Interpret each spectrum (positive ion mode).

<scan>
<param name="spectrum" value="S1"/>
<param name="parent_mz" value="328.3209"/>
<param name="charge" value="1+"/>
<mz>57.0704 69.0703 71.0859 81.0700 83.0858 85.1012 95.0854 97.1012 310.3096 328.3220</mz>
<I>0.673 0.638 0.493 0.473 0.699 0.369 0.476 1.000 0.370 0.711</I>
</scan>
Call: The ion is C20H42NO2+. Class: Fatty Acyls. Estimated probability 1.00. It comes off at 5.9 min.
Fragment ions: m/z 328.3220 C20H42NO2+ (precursor); m/z 310.3096 C20H40NO+ loss of H2O; m/z 97.1012 C7H13+; m/z 95.0854 C7H11+; m/z 85.1012 C6H13+; m/z 83.0858 C6H11+; m/z 81.0700 C6H9+; m/z 71.0859 C5H11+; m/z 69.0703 C5H9+; m/z 57.0704 C4H9+

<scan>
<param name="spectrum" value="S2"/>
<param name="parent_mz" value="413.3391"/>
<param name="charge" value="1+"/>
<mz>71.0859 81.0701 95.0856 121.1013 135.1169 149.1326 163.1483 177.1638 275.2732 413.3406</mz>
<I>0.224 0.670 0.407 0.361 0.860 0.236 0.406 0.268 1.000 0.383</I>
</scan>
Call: The ion is C28H45O2+. Estimated probability 0.96. It comes off at 5.9 min.
Fragment ions: m/z 413.3406 C28H45O2+ (precursor); m/z 275.2732 C20H35+; m/z 177.1638 C13H21+; m/z 163.1483 C12H19+; m/z 149.1326 C11H17+; m/z 135.1169 C10H15+; m/z 95.0856 C7H11+; m/z 81.0701 C6H9+; m/z 71.0859 C5H11+

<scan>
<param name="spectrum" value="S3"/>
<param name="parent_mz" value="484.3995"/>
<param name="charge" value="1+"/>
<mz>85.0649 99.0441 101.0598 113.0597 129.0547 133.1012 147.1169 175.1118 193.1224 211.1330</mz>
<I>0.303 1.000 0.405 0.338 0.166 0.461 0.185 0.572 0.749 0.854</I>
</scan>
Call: Likely formula C28H50O5 ([M+NH4]+, ion C28H54NO5+). Estimated probability 0.96. It comes off at 6.0 min.
Fragment ions: m/z 211.1330 C12H19O3+; m/z 193.1224 C12H17O2+; m/z 175.1118 C12H15O+; m/z 147.1169 C11H15+; m/z 129.0547 C6H9O3+; m/z 113.0597 C6H9O2+; m/z 101.0598 C5H9O2+; m/z 99.0441 C5H7O2+; m/z 85.0649 C5H9O+

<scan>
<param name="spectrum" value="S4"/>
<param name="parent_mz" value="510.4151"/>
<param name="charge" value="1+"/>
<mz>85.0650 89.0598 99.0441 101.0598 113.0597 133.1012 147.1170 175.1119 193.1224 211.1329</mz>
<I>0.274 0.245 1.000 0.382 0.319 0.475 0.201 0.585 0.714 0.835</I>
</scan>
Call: Likely formula C30H52O5 ([M+NH4]+, ion C30H56NO5+). Estimated probability 0.92. It comes off at 6.0 min.
Fragment ions: m/z 211.1329 C12H19O3+; m/z 193.1224 C12H17O2+; m/z 175.1119 C12H15O+; m/z 147.1170 C11H15+; m/z 113.0597 C6H9O2+; m/z 101.0598 C5H9O2+; m/z 99.0441 C5H7O2+; m/z 85.0650 C5H9O+

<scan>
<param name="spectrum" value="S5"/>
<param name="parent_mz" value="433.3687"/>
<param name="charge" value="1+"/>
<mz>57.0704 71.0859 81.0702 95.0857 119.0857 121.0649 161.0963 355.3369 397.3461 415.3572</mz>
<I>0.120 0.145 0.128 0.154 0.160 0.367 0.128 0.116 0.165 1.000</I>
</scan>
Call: Ion formula probably C28H49O3+. Another ion of the same compound would help confirm this. Estimated probability 0.87. It comes off at 6.0 min.
Fragment ions: m/z 415.3572 C28H47O2+ loss of H2O; m/z 397.3461 C28H45O+ loss of 2 H2O; m/z 355.3369 C26H43+ loss of C2H6O3; m/z 161.0963 C11H13O+; m/z 121.0649 C8H9O+; m/z 119.0857 C9H11+; m/z 95.0857 C7H11+; m/z 81.0702 C6H9+; m/z 71.0859 C5H11+; m/z 57.0704 C4H9+

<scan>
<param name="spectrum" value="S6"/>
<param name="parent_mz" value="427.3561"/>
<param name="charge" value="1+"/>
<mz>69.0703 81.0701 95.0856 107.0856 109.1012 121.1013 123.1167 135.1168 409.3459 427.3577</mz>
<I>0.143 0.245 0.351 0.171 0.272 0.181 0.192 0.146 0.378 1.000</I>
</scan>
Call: The ion is C29H47O2+. Estimated probability 1.00. It comes off at 6.0 min.
Fragment ions: m/z 427.3577 C29H47O2+ (precursor); m/z 409.3459 C29H45O+ loss of H2O; m/z 135.1168 C10H15+; m/z 123.1167 C9H15+; m/z 109.1012 C8H13+; m/z 107.0856 C8H11+; m/z 95.0856 C7H11+; m/z 81.0701 C6H9+; m/z 69.0703 C5H9+

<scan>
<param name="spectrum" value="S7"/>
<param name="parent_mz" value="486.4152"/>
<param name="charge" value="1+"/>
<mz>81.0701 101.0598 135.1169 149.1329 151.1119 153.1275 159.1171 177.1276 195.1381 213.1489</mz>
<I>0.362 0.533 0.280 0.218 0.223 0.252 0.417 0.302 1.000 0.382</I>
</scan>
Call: Likely formula C28H52O5 ([M+NH4]+, ion C28H56NO5+). Estimated probability 0.93. It comes off at 6.1 min.
Fragment ions: m/z 213.1489 C12H21O3+; m/z 195.1381 C12H19O2+; m/z 177.1276 C12H17O+; m/z 159.1171 C12H15+; m/z 153.1275 C10H17O+; m/z 151.1119 C10H15O+; m/z 149.1329 C11H17+; m/z 135.1169 C10H15+; m/z 101.0598 C5H9O2+; m/z 81.0701 C6H9+

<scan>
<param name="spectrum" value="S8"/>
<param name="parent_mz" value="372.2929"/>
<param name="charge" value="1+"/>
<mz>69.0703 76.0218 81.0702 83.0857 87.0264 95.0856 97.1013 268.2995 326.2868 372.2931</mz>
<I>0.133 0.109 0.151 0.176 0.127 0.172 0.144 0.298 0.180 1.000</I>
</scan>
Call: Likely formula C21H41NO2S ([M+H]+, ion C21H42NO2S+). Class: Carboxylic acids and derivatives. Estimated probability 0.92. It comes off at 6.1 min.
Fragment ions: m/z 372.2931 C21H42NO2S+ (precursor); m/z 326.2868 C20H40NS+ loss of CH2O2; m/z 268.2995 C18H38N+; m/z 97.1013 C7H13+; m/z 95.0856 C7H11+; m/z 87.0264 C4H7S+; m/z 83.0857 C6H11+; m/z 81.0702 C6H9+; m/z 76.0218 C2H6NS+; m/z 69.0703 C5H9+
Chance of each structure for C21H41NO2S [M+H]+: CCCCCCCCCCCCCCCCCC1NC(C(=O)O)CS1 (in silico) (0.20); something else (0.80)

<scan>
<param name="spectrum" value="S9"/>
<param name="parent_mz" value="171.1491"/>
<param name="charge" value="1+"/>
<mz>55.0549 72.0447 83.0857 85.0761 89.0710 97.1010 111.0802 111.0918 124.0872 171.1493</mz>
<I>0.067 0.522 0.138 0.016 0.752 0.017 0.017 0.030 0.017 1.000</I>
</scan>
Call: Likely formula C9H18N2O ([M+H]+, ion C9H19N2O+). Estimated probability 0.90. It comes off at 6.1 min.
Fragment ions: m/z 171.1493 C9H19N2O+ (precursor); m/z 111.0918 C6H11N2+ loss of C3H8O; m/z 89.0710 C3H9N2O+ loss of C6H10; m/z 83.0857 C6H11+ loss of C3H8N2O; m/z 72.0447 C3H6NO+ loss of C6H13N; m/z 55.0549 C4H7+
Chance of each structure for C9H18N2O [M+H]+: 3-Cyclohexyl-1,1-dimethylurea, CN(C)C(=O)NC1CCCCC1 (0.28); something else (0.72)

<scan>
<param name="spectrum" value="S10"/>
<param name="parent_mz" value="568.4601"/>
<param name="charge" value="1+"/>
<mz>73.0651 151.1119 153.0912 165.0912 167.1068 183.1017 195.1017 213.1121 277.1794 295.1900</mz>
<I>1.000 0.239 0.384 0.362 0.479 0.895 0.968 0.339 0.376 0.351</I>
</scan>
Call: Likely formula C33H58O6 ([M+NH4]+, ion C33H62NO6+). Estimated probability 0.95. It comes off at 6.2 min.
Fragment ions: m/z 295.1900 C17H27O4+; m/z 277.1794 C17H25O3+; m/z 213.1121 C11H17O4+; m/z 195.1017 C11H15O3+; m/z 183.1017 C10H15O3+; m/z 167.1068 C10H15O2+; m/z 165.0912 C10H13O2+; m/z 153.0912 C9H13O2+; m/z 151.1119 C10H15O+; m/z 73.0651 C4H9O+

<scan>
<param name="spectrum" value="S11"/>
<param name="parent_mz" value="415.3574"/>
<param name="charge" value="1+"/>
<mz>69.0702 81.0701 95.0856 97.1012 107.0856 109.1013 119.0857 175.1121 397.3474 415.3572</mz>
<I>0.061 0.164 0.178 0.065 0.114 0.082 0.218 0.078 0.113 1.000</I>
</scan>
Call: Likely formula C28H46O2 ([M+H]+, ion C28H47O2+). Class: Steroids and steroid derivatives. Estimated probability 0.85. It comes off at 6.2 min.
Fragment ions: m/z 415.3572 C28H47O2+ (precursor); m/z 397.3474 C28H45O+ loss of H2O; m/z 175.1121 C12H15O+; m/z 119.0857 C9H11+; m/z 109.1013 C8H13+; m/z 107.0856 C8H11+; m/z 97.1012 C7H13+; m/z 95.0856 C7H11+; m/z 81.0701 C6H9+; m/z 69.0702 C5H9+
Chance of each structure for C28H46O2 [M+H]+: 7-Ketocampesterol, CC(C)C(C)CCC(C)C1CCC2C3C(=O)C=C4CC(O)CCC4(C)C3CCC12C (0.12); CC(C)C(C)CCC(C)C1CCC2C3C(C=O)=C4CC(O)CCC4(C)C3CCC12C (0.10); 5a-Campestan-3,6-dion, CC(C)C(C)CCC(C)C1CCC2C3CC(=O)C4CC(=O)CCC4(C)C3CCC12C (0.04); CCC(CCCC1CCC2C3C(=O)C=C4CC(O)CCC4(C)C3CCC12C)C(C)C (0.04); CC(CCCC(C)(C)C)C1CCC2C3C(=O)C=C4CC(O)CCC4(C)C3CCC12C (0.03); something else (0.67)

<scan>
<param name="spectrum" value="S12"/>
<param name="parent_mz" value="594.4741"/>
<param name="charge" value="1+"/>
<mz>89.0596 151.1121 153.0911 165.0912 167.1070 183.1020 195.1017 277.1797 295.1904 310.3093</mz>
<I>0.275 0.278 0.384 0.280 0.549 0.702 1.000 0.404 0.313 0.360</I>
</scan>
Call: The ion is C35H64NO6+. Estimated probability 0.94. It comes off at 6.2 min.
Fragment ions: m/z 310.3093 C20H40NO+; m/z 295.1904 C17H27O4+; m/z 277.1797 C17H25O3+; m/z 195.1017 C11H15O3+; m/z 183.1020 C10H15O3+; m/z 167.1070 C10H15O2+; m/z 165.0912 C10H13O2+; m/z 153.0911 C9H13O2+; m/z 151.1121 C10H15O+

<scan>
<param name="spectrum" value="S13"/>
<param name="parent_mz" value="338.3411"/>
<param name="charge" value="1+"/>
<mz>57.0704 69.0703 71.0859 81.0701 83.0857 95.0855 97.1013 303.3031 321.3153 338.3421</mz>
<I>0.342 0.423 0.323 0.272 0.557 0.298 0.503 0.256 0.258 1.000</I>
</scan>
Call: The ion is C22H44NO+. Class: Fatty Acyls. Estimated probability 1.00. It comes off at 6.2 min.
Fragment ions: m/z 338.3421 C22H44NO+ (precursor); m/z 321.3153 C22H41O+ loss of NH3; m/z 303.3031 C22H39+ loss of H2O + NH3; m/z 97.1013 C7H13+; m/z 95.0855 C7H11+; m/z 83.0857 C6H11+; m/z 81.0701 C6H9+; m/z 71.0859 C5H11+; m/z 69.0703 C5H9+; m/z 57.0704 C4H9+

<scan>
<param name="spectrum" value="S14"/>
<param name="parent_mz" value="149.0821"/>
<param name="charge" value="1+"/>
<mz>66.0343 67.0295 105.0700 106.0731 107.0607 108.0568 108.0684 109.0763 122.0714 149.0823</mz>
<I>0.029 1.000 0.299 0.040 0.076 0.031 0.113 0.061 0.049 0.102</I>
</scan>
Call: The ion is C7H9N4+. Estimated probability 1.00. It comes off at 6.2 min.
Fragment ions: m/z 149.0823 C7H9N4+ (precursor); m/z 122.0714 C6H8N3+ loss of HCN; m/z 109.0763 C6H9N2+ loss of CN2; m/z 108.0684 C6H8N2+•; m/z 107.0607 C6H7N2+ loss of CH2N2; m/z 67.0295 C3H3N2+ loss of C4H6N2
Chance of each structure for C7H8N4 [M+H]+: (2,6-dimethylpyrimidin-4-yl)cyanamide, Cc1cc(NC#N)nc(C)n1 (0.44); (4,6-Dimethylpyrimidin-2-yl)cyanamide, Cc1cc(C)nc(NC#N)n1 (0.12); 5,7-dimethyl-[1,2,4]triazolo[1,5-a]pyrimidine, Cc1cc(C)n2ncnc2n1 (0.09); something else (0.35)

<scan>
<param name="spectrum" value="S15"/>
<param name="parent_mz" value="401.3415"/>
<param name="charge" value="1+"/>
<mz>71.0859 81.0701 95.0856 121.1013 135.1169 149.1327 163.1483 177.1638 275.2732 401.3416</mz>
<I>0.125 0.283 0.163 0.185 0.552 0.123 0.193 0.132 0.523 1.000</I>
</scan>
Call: The ion is C27H45O2+. Estimated probability 1.00. It comes off at 6.2 min.
Fragment ions: m/z 401.3416 C27H45O2+ (precursor); m/z 275.2732 C20H35+; m/z 177.1638 C13H21+; m/z 163.1483 C12H19+; m/z 149.1327 C11H17+; m/z 135.1169 C10H15+; m/z 95.0856 C7H11+; m/z 81.0701 C6H9+; m/z 71.0859 C5H11+

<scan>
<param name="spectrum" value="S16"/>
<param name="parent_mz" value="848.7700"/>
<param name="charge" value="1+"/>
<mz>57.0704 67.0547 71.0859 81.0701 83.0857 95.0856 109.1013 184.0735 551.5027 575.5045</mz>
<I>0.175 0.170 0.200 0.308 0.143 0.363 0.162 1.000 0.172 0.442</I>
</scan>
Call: Level 3: TG 50:2 | C53H98O6 | [M+NH4]+. Only the total of carbons and double bonds is known. It comes off at 6.3 min.
Fragment ions: m/z 575.5045 C37H67O4+; m/z 551.5027 C35H67O4+; m/z 109.1013 C8H13+; m/z 95.0856 C7H11+; m/z 83.0857 C6H11+; m/z 81.0701 C6H9+; m/z 71.0859 C5H11+; m/z 67.0547 C5H7+; m/z 57.0704 C4H9+

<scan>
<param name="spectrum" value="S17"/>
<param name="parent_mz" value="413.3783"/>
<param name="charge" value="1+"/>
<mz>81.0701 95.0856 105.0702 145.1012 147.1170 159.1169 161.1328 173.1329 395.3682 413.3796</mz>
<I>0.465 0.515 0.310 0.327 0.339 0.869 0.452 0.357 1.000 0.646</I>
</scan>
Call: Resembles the [M+H-H2O]+ spectrum of 7alpha-Hydroxycholesterol (CC(C)CCCC(C)C1CCC2C3C(O)C=C4CC(O)CCC4(C)C3CCC12C, m/z 385.3465); the precursor differs by +C2H4. (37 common, 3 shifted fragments) Ion formula C29H49O+. It comes off at 6.3 min.
Fragment ions: m/z 413.3796 C29H49O+ (precursor); m/z 395.3682 C29H47+ loss of H2O; m/z 173.1329 C13H17+; m/z 161.1328 C12H17+; m/z 159.1169 C12H15+; m/z 147.1170 C11H15+; m/z 145.1012 C11H13+; m/z 105.0702 C8H9+; m/z 95.0856 C7H11+; m/z 81.0701 C6H9+

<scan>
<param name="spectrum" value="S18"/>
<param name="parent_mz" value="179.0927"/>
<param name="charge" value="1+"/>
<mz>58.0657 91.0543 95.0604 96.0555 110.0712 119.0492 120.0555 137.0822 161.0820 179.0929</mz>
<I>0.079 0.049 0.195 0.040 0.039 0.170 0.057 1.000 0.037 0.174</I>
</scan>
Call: The ion is C8H11N4O+. Estimated probability 0.99. It comes off at 6.4 min.
Fragment ions: m/z 179.0929 C8H11N4O+ (precursor); m/z 137.0822 C6H9N4+ loss of C2H2O; m/z 96.0555 C4H6N3+ loss of C4H5NO; m/z 95.0604 C5H7N2+ loss of C3H4N2O; m/z 58.0657 C3H8N+

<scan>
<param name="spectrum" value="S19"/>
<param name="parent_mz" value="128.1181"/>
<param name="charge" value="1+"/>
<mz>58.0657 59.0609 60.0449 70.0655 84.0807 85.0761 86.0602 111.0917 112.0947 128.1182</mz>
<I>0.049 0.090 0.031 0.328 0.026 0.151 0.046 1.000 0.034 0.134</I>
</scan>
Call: The ion is C6H14N3+. Estimated probability 1.00. It comes off at 6.4 min.
Fragment ions: m/z 128.1182 C6H14N3+ (precursor); m/z 111.0917 C6H11N2+ loss of NH3; m/z 85.0761 C4H9N2+ loss of C2H5N; m/z 70.0655 C4H8N+ loss of C2H6N2; m/z 59.0609 C2H7N2+ loss of C4H7N; m/z 58.0657 C3H8N+ loss of C3H6N2
Chance of each structure for C6H13N3 [M+H]+: 2-(2-methyl-4,5-dihydroimidazol-1-yl)ethanamine, CC1=NCCN1CCN (0.10); something else (0.90)

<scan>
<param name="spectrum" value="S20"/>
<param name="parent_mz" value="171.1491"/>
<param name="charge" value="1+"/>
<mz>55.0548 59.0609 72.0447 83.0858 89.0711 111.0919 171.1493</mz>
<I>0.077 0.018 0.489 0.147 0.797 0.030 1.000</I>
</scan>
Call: Likely formula C9H18N2O ([M+H]+, ion C9H19N2O+). Estimated probability 0.90. It comes off at 6.5 min.
Fragment ions: m/z 171.1493 C9H19N2O+ (precursor); m/z 89.0711 C3H9N2O+ loss of C6H10; m/z 83.0858 C6H11+ loss of C3H8N2O; m/z 72.0447 C3H6NO+ loss of C6H13N; m/z 55.0548 C4H7+
Chance of each structure for C9H18N2O [M+H]+: 3-Cyclohexyl-1,1-dimethylurea, CN(C)C(=O)NC1CCCCC1 (0.28); something else (0.72)

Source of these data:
Species: Homo sapiens
Mass spectrometer: Q Exactive
Preparation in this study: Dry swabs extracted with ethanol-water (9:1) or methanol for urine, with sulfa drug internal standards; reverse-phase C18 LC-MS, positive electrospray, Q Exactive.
Method: C18 positive ESI, Q Exactive
Material: vagina
Extract: ethanol-water (9:1)
Clinical group: healthy
Data set: Amerindians UrbanizationGradient
